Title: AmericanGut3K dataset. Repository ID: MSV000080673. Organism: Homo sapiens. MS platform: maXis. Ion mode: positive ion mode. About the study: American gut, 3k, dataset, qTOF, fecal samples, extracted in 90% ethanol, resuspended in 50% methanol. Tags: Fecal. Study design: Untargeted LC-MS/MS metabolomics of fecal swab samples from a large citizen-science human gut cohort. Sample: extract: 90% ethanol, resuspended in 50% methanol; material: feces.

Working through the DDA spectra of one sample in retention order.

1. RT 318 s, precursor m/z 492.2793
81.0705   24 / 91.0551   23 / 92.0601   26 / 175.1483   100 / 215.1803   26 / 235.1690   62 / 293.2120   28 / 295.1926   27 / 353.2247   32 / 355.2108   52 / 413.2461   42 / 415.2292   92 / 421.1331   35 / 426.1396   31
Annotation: Composition C23H42NO10+; not identified further.

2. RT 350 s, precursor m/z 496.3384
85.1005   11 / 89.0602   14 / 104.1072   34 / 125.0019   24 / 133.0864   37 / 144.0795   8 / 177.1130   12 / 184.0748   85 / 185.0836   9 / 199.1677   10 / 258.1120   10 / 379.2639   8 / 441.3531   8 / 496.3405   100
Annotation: Composition C24H51NO7P+; not identified further.

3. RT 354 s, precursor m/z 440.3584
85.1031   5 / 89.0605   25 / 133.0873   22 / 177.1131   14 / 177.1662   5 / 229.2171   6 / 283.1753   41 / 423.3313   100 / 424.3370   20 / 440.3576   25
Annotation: Composition C22H50NO7+; not identified further. Class: Organooxygen compounds.

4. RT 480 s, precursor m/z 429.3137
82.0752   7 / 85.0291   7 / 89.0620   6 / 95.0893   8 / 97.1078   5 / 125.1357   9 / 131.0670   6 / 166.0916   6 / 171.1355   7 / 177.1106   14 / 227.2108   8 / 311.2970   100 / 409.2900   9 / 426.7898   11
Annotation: No annotation.

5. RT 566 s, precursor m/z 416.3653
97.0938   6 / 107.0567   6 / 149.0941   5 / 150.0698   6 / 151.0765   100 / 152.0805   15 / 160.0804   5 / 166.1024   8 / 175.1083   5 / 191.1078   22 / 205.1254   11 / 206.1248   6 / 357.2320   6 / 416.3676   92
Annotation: No confident match or formula.

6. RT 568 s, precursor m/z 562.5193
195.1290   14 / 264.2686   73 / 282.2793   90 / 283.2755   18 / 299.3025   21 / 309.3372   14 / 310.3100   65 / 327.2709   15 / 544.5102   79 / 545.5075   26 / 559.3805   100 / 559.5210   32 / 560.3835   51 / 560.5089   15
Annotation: [M+H]+ of Cer 18:1;O2/18:2, C36H67NO3 (rule-based lipid annotation).

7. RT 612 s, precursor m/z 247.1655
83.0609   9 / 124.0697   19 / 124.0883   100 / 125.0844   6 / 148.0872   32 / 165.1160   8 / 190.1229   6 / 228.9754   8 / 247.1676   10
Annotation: Composition C11H23N2O4+; not identified further.
